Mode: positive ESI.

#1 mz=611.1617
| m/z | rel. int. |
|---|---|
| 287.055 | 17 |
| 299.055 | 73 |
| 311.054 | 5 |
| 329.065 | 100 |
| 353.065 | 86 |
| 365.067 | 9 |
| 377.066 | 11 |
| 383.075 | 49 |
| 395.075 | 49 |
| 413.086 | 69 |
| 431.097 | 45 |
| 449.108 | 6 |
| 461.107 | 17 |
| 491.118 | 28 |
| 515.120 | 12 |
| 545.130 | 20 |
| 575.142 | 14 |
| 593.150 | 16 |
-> Composition C27H31O16+; not identified further. Likely class: Flavonoids. Observed at 115 s.

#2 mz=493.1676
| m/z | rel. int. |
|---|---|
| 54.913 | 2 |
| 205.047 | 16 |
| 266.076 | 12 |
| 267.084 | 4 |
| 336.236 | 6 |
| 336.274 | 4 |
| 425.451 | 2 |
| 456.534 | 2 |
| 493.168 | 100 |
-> Ion C22H30NaO11+, likely [M+Na]+ of C22H30O11; structure open. Observed at 228 s.
Chance of each structure for C22H30O11 [M+Na]+: COc1cc(C(O)C(CO)Oc2c(OC)cc(C(O)C(O)CO)cc2OC)cc(OC)c1O (in silico) (18%) | none of these (82%)

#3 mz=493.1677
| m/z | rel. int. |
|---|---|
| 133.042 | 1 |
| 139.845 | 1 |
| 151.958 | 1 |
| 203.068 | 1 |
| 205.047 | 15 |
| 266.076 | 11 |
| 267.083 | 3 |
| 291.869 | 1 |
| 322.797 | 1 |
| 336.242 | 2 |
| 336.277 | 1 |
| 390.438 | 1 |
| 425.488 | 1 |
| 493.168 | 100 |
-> Ion C22H30NaO11+, likely [M+Na]+ of C22H30O11; structure open. Observed at 228 s.
Chance of each structure for C22H30O11 [M+Na]+: COc1cc(C(O)C(CO)Oc2c(OC)cc(C(O)C(O)CO)cc2OC)cc(OC)c1O (in silico) (18%) | none of these (82%)

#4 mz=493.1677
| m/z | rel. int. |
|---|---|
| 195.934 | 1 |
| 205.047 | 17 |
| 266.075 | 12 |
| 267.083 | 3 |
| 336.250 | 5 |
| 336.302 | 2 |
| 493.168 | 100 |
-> Ion C22H30NaO11+, likely [M+Na]+ of C22H30O11; structure open. Observed at 229 s.
Chance of each structure for C22H30O11 [M+Na]+: COc1cc(C(O)C(CO)Oc2c(OC)cc(C(O)C(O)CO)cc2OC)cc(OC)c1O (in silico) (18%) | none of these (82%)

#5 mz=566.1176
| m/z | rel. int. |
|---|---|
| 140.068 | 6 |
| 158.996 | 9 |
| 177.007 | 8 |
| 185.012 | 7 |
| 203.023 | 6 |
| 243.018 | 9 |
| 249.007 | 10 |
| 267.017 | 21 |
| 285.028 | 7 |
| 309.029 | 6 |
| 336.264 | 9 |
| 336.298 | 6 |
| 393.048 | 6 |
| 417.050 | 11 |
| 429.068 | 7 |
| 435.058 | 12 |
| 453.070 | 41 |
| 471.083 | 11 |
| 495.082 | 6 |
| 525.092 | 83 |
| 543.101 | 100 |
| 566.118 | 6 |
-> No annotation. Observed at 237 s.

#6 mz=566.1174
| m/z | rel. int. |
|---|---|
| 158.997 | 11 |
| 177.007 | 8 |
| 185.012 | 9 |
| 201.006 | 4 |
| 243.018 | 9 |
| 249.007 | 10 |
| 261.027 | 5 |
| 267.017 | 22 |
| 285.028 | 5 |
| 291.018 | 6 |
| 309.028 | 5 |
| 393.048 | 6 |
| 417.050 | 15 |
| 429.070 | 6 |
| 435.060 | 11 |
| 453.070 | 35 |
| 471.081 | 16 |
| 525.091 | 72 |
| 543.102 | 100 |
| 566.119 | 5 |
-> No confident match or formula. Observed at 238 s.

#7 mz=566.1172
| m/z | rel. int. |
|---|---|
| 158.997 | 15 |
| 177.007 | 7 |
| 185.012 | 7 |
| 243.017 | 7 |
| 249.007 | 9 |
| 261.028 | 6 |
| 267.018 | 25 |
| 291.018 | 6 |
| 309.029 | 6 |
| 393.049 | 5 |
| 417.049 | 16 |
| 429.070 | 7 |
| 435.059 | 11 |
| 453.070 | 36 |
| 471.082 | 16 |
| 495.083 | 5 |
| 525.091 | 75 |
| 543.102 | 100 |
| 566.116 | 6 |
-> No annotation. Observed at 239 s.

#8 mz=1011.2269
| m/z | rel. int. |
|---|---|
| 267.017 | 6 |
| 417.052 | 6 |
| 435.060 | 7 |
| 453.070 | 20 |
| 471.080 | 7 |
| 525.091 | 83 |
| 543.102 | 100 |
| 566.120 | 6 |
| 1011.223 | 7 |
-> Unassigned. Observed at 239 s.

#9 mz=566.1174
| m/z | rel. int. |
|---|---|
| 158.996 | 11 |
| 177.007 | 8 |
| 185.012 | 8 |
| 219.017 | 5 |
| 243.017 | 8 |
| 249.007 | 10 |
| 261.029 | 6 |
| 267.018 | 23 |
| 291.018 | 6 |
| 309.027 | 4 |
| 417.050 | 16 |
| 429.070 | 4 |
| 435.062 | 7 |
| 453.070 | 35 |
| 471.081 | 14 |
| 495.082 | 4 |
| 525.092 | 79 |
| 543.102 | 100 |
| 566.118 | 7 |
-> Unknown. Observed at 241 s.

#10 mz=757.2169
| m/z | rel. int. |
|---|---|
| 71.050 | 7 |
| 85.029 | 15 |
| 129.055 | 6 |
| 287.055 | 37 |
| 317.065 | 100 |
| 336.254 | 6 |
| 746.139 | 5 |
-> Composition C33H41O20+; not identified further. Likely class: Flavonoids. Observed at 245 s.

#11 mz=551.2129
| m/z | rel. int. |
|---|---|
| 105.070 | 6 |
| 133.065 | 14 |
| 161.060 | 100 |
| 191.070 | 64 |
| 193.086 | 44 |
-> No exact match. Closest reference: a known compound, COc1ccc(C(OC2OC(CO)C(O)C(O)C2O)C(CO)Oc2ccc(C=CCO)cc2OC)cc1O ([M+H-H2O]+ 521.2017), shifted by +30.0106 (+CH2O). Ion formula C27H35O12+. Treat the relationship as a lead only. Observed at 249 s.

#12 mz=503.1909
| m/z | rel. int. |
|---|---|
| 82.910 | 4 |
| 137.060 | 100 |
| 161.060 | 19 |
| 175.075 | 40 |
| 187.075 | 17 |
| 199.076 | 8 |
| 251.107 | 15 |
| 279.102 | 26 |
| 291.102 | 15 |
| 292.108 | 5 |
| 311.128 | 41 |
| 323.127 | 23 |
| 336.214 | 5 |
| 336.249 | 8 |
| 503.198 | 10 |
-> Composition C26H31O10+; not identified further. Observed at 251 s.

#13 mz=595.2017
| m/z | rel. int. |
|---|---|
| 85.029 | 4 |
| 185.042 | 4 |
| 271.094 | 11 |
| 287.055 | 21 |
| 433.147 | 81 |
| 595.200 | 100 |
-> Ion C26H36NaO14+, likely [M+Na]+ of C26H36O14; structure open. Observed at 251 s.

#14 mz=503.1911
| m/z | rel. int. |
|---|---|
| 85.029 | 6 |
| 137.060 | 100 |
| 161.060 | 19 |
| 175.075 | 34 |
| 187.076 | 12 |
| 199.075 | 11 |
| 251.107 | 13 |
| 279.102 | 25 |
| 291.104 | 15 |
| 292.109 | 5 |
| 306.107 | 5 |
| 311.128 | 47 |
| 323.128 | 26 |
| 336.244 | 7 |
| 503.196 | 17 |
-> Composition C26H31O10+; not identified further. Observed at 252 s.

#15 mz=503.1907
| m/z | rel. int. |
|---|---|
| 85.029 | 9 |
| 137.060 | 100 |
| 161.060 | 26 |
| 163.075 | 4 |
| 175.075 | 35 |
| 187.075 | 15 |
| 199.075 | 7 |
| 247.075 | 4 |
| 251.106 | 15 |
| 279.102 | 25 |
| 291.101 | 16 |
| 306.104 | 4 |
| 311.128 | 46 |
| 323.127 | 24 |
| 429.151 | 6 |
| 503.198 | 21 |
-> Composition C26H31O10+; not identified further. Observed at 252 s.

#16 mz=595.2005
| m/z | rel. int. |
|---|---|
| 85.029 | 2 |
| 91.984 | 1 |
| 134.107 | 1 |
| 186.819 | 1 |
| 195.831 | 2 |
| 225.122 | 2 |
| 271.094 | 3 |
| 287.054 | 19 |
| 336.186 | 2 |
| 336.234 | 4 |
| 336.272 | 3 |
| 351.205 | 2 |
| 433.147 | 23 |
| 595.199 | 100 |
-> Ion C26H36NaO14+, likely [M+Na]+ of C26H36O14; structure open. Observed at 254 s.

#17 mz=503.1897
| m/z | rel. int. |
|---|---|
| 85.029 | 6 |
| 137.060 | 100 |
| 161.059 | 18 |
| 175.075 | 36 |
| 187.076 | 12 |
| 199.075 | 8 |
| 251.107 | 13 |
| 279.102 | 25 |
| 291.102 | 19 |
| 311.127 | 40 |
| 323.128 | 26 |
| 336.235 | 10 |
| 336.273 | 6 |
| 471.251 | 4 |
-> Composition C26H31O10+; not identified further. Observed at 254 s.

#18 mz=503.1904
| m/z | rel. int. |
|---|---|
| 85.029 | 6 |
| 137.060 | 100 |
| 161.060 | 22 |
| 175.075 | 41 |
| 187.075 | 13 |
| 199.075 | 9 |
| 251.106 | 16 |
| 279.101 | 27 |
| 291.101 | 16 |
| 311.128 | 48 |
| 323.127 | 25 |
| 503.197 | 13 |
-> Composition C26H31O10+; not identified further. Observed at 263 s.

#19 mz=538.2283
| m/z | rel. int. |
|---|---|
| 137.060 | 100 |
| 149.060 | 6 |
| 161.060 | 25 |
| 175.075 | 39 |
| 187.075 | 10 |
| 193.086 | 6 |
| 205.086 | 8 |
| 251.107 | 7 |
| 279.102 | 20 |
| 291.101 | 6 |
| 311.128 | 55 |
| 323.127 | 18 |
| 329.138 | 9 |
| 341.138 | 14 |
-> Neutral formula C26H32O11 ([M+NH4]+); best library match Dehydrodiconiferyl alcohol 4-O-beta-D-glucopyranoside, SMILES COc1cc(C2Oc3c(OC)cc(C=CCO)cc3C2CO)ccc1OC1OC(CO)C(O)C(O)C1O. No standard was run, so an isomer is possible. (Phenylpropanoids and polyketides / 2-arylbenzofuran flavonoids). Observed at 264 s.

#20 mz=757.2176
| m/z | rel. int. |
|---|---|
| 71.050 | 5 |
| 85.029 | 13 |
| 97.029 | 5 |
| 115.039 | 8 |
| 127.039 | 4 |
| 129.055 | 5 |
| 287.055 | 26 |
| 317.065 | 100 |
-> Composition C33H41O20+; not identified further. Likely class: Flavonoids. Observed at 265 s.

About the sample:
Organism or sample type: Psorothamnus spinosus
Acquired on: Orbitrap Fusion
Sample: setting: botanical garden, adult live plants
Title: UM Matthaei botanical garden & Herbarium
